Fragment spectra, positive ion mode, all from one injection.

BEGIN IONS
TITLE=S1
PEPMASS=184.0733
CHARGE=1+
71.075 3
86.097 11 C5H12N+
91.053 16
92.057 3
95.048 11
98.984 77 H4O4P+
104.107 9 C5H14NO+
105.046 4
107.049 9
109.062 3
116.996 3
119.049 18
123.044 19
124.999 100 C2H6O4P+
136.076 24
147.045 3
166.062 5 C5H13NO3P+
184.074 28 C5H15NO4P+ precursor
END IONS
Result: C5H15NO4P, [M]+: Phosphocholine or an isomer (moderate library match). C[N+](C)(C)CCOP(=O)(O)O. Compound class: Organic nitrogen compounds / Organonitrogen compounds. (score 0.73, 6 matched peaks). RT 17 s.

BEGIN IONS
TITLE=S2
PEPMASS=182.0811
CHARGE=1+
77.038 4 C6H5+ phenyl
91.054 100 C7H7+ benzyl/tropylium
92.059 7
94.041 3
95.049 43 C6H7O+ (piece *c1ccc(O)cc1)
103.053 4
105.044 22
107.050 23 C7H7O+ hydroxybenzyl
109.064 5 C7H9O+ (piece *Cc1ccc(O)cc1)
117.057 3
118.065 9 C8H8N+
119.023 3
119.049 75 C8H7O+
120.054 7
123.044 58 C7H7O2+
136.075 83 C8H10NO+ tyrosine immonium
137.077 7
147.043 8 C9H7O2+
END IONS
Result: [M+H]+, C9H11NO3, NC(Cc1ccc(O)cc1)C(=O)O, Tyrosine [level 2]. (Organic acids and derivatives / Carboxylic acids and derivatives). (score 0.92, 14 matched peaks). RT 22 s.

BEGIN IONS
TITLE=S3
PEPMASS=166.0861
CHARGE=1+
77.040 3
79.055 3
91.054 6 C7H7+ benzyl/tropylium
93.070 6 C7H9+ (piece *Cc1ccccc1)
95.050 2 C6H7O+
103.054 65 C8H7+
104.057 6
105.045 11
119.073 3
120.081 100 C8H10N+ phenylalanine immonium
121.084 10
END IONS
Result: [M+H]+ of Phenylalanine (C9H11NO2); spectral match. NC(Cc1ccccc1)C(=O)O. Belongs to Organic acids and derivatives / Carboxylic acids and derivatives. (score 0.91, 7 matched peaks). RT 29 s.

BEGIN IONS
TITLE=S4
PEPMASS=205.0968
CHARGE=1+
91.054 5 C7H7+
115.055 13 C9H7+
117.059 13
118.065 73 C8H8N+ (piece *c1c[nH]c2ccccc12)
119.066 5
130.065 16 C9H8N+ indolylmethyl (quinolinium)
132.081 30 C9H10N+ (piece *Cc1c[nH]c2ccccc12)
142.065 17 C10H8N+
143.072 49 C10H9N+•
144.080 46 C10H10N+
145.082 4
146.059 100 C9H8NO+
147.063 9
155.058 6
159.091 14 C10H11N2+ tryptophan immonium
160.078 4
170.061 18 C11H8NO+
188.070 13 C11H10NO2+
END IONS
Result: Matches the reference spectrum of Tryptophan. Formula C11H12N2O2, ion [M+H]+, structure NC(Cc1c[nH]c2ccccc12)C(=O)O. Class: Indoles and derivatives. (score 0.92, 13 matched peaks). RT 53 s.

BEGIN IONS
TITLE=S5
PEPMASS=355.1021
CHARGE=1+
117.034 4 C8H5O+
135.044 18 C8H7O2+
145.029 15 C9H5O2+
146.032 2
163.039 100 C9H7O3+
164.042 11
END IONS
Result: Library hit: Chlorogenic Acid; C16H18O9; [M+H]+; O=C(C=Cc1ccc(O)c(O)c1)OC1CC(O)(C(=O)O)CC(O)C1O. The isomer Cryptochlorogenic acid (O=C(C=Cc1ccc(O)c(O)c1)OC1C(O)CC(O)(C(=O)O)CC1O) fits about as well. (Organic oxygen compounds / Organooxygen compounds). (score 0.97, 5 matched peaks). RT 56 s.

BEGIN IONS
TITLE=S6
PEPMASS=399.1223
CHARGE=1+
130.066 3
147.068 10 C9H9NO+•
160.075 100 C10H10NO+
161.079 9
186.079 9
203.036 8
204.047 10 C11H10NOS+
220.070 4
237.068 12 C11H13N2O2S+
238.075 3
END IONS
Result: Ion C17H23N2O7S+, likely [M+H]+ of C17H22N2O7S; structure open. Confidence 0.97. RT 150 s.
Possible structures for C17H22N2O7S [M+H]+ (probability): COc1cccc2[nH]cc(CC(=NO)SC3OC(CO)C(O)C(O)C3O)c12 0.49 | other 0.51

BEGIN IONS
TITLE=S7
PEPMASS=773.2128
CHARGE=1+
145.050 3
287.055 100 C15H11O6+
288.058 16
289.061 3
449.108 44 C21H21O11+
450.110 11
611.157 4
END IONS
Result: Ion formula C33H41O21+; adduct and structure open. Likely class: Flavonoids. Confidence 1.00. RT 172 s.

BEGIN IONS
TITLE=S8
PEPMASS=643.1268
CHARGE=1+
145.028 2
157.011 66 C4H6NaO5+
158.014 3
177.055 41 C10H9O3+
178.059 5
199.037 68 C10H8NaO3+
200.040 7
333.059 100 C14H14NaO8+
334.061 16
END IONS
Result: Ion formula C28H28NaO16+; adduct and structure open. Likely class: Cinnamic acids and derivatives. Confidence 1.00. RT 225 s.

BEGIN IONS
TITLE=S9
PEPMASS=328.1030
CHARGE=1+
117.032 15 C8H5O+
145.028 66 C9H5O2+
146.032 6
149.059 15 C9H9O2+ (piece *C=Cc1ccc(O)c(OC)c1)
177.054 100 C10H9O3+ feruloyl acylium
178.057 9
207.035 2
287.045 2
END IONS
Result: Putatively feruloyl malate (C14H14O8, [M+NH4]+): COc1cc(C=CC(=O)OC(CC(=O)O)C(=O)O)ccc1O A positional isomer or stereoisomer could give the same spectrum. Belongs to Phenylpropanoids and polyketides / Cinnamic acids and derivatives. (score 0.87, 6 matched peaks). RT 225 s.

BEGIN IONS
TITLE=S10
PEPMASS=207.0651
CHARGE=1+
89.039 14 C7H5+
91.054 52 C7H7+
117.033 13 C8H5O+
118.041 19 C8H6O+•
119.049 79 C8H7O+
121.028 16 C7H5O2+
132.020 39
134.036 16 C8H6O2+•
135.044 33 C8H7O2+
136.052 14 C8H8O2+•
146.036 13 C9H6O2+•
147.044 100 C9H7O2+
149.023 54 C8H5O3+
157.039 14
163.039 10 C9H7O3+
164.047 16 C9H8O3+•
175.040 25 C10H7O3+
179.071 20
END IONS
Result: Ion formula C11H11O4+; adduct and structure open. Likely class: Cinnamic acids and derivatives. Confidence 1.00. RT 226 s.

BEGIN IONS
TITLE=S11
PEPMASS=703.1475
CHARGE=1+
157.011 38 C4H6NaO5+
158.014 3
175.039 5 C10H7O3+
207.065 56 C11H11O4+
208.066 5
209.070 6
229.047 77 C11H10NaO4+
230.052 9
247.060 7 C13H11O5+
363.004 3
363.067 100 C15H16NaO9+
364.070 20
644.005 3
700.258 2
END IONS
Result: Ion formula C30H32NaO18+; adduct and structure open. Likely class: Cinnamic acids and derivatives. Confidence 1.00. RT 228 s.

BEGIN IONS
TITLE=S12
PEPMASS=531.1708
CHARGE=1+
127.039 4
129.103 2
147.044 5 C9H7O2+
175.039 23 C10H7O3+
176.042 3
207.065 100 C11H11O4+
208.069 12
209.071 2
225.074 4
351.109 3
END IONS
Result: Ion formula C23H31O14+; adduct and structure open. Likely class: Cinnamic acids and derivatives. Confidence 1.00. RT 251 s.

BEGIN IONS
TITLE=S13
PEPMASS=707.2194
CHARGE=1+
127.042 3
145.029 3
175.039 14 C10H7O3+
177.054 38 C10H9O3+
178.059 11
207.066 100 C11H11O4+
208.069 12
225.076 3
291.085 3
321.099 2
339.115 2
351.109 5 C17H19O8+
369.117 10 C17H21O9+
644.013 4
645.024 2
END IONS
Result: Ion formula C33H39O17+; adduct and structure open. Likely class: Cinnamic acids and derivatives. Confidence 0.96. RT 270 s.
Possible structures for C33H40O18 [M+H-H2O]+ (probability): 2-Feruloyl-1-sinapoylgentiobiose, COc1cc(C=CC(=O)OC2C(OC(=O)C=Cc3cc(OC)c(O)c(OC)c3)OC(COC3OC(CO)C(O)C(O)C3O)C(O)C2O)ccc1O 0.06 | Arillanin A, COc1cc(C=CC(=O)OC2C(O)C(CO)OC2(CO)OC2OC(COC(=O)C=Cc3cc(OC)c(O)c(OC)c3)C(O)C(O)C2O)ccc1O 0.04 | COc1cc(C=CC(=O)OC2C(O)C(CO)OC(OC3(CO)OC(COC(=O)C=Cc4cc(OC)c(O)c(OC)c4)C(O)C3O)C2O)ccc1O 0.03 | other 0.87

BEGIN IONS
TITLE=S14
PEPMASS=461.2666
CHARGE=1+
81.071 4 C6H9+
91.056 3
93.068 5
95.086 12 C7H11+
98.984 9 H4O4P+
107.086 4
109.101 8 C8H13+
121.100 7 C9H13+
123.115 7
127.015 11 C2H8O4P+
131.083 4
133.101 7 C10H13+
155.012 8
183.041 3
201.051 5
261.221 5 C18H29O+
335.259 100 C21H35O3+
336.262 23
END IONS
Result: Ion C23H42O7P+, likely [M+H]+ of C23H41O7P; structure open. Likely class: Glycerophospholipids. Confidence 1.00. RT 422 s.
Possible structures for C23H41O7P [M+H]+ (probability): CCC=CCC=CCC=CCCCCCCCC(=O)OCC(O)COP(=O)(O)OCC 0.44 | CCC=CCC=CCC=CCCCCCCCC(=O)OC(CO)COP(=O)(O)OCC (in silico) 0.04 | other 0.52

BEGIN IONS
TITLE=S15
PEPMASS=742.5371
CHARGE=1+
135.115 5
148.997 28
184.074 100 C5H15NO4P+
185.075 10
263.235 6
308.292 7
337.273 6 C21H37O3+
465.244 8
595.468 15 C32H68O7P+
596.476 8
597.487 6
599.505 73 C39H67O4+
600.512 22 C35H71NO4P+
617.450 19
618.471 6
739.432 8
740.430 5
742.545 12 C41H77NO8P+ precursor
END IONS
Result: Ion formula C41H77NO8P+; adduct and structure open. Likely class: Glycerophospholipids. Confidence 0.97. RT 530 s.

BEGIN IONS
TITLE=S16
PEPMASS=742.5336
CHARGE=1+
95.088 5
121.099 4
148.997 15
184.073 100 C5H15NO4P+
185.077 7
306.283 8
308.296 5 C20H38NO+
337.275 6
465.239 6
595.466 7
596.481 8 C35H67NO4P+
599.504 24 C39H67O4+
600.503 19
601.515 4
617.456 19 C34H66O7P+
618.457 6
739.415 4
742.523 8
END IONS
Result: Tentative composition C41H77NO8P+. RT 530 s.

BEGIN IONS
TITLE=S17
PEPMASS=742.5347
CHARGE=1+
148.996 14
184.074 100 C5H15NO4P+
263.242 4
306.286 4
465.236 7
595.468 6 C32H68O7P+
596.471 8
597.477 5
599.505 42 C39H67O4+
600.506 14
601.502 4
617.453 16 C34H66O7P+
618.458 6
687.363 6
739.430 5
742.530 10 C41H77NO8P+ precursor
END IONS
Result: Ion formula C41H77NO8P+; adduct and structure open. Likely class: Glycerophospholipids. Confidence 0.97. RT 533 s.

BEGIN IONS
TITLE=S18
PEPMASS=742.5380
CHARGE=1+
148.998 18
184.073 100 C5H15NO4P+
185.078 6
263.168 5
306.274 3
308.301 3
337.275 6
465.237 3
595.481 5
596.480 4
599.433 5
599.506 24
600.501 12 C38H66NO4+
601.512 3
603.541 3
617.451 16 C34H66O7P+
618.456 10
742.541 8 C41H77NO8P+ precursor
END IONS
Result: Ion formula C41H77NO8P+; adduct and structure open. Likely class: Glycerophospholipids. Confidence 0.97. RT 542 s.

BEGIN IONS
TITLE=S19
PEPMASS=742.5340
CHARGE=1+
148.998 19
184.073 100 C5H15NO4P+
185.072 4
263.231 5
306.275 11
307.273 5
308.292 5
337.275 11 C21H37O3+
465.237 5
595.470 4
596.473 4
599.502 24 C39H67O4+
600.510 15 C35H71NO4P+
601.514 4
617.453 14 C34H66O7P+
618.455 7
739.427 5
742.533 8 C41H77NO8P+ precursor
END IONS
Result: Ion formula C41H77NO8P+; adduct and structure open. Likely class: Glycerophospholipids. Confidence 0.97. RT 544 s.

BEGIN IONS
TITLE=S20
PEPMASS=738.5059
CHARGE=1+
120.965 35
164.008 100 C2H8NNaO4P+
184.072 21
263.239 10
306.278 58 C20H36NO+
307.230 11 C22H29N+•
307.286 8
337.273 26 C21H37O3+
575.505 40 C37H67O4+
576.507 31
595.472 9
597.485 54 C37H66NaO4+
598.488 20
599.500 38 C37H68NaO4+
600.505 12
695.465 38 C37H69NaO8P+
696.466 17
738.506 75 C39H74NNaO8P+ precursor
END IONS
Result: Ion formula C39H74NNaO8P+; adduct and structure open. Likely class: Glycerophospholipids. Confidence 0.98. RT 558 s.

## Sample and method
Source given for the study: food metagenome
MS platform: maXis
Study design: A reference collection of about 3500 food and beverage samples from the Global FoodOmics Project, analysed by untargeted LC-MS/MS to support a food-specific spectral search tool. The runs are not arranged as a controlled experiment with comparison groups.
Extract: ethanol
Method: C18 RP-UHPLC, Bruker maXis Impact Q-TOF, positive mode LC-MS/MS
Material: food and beverage
Project: Global Foodomics dataset 3500
Tags: food
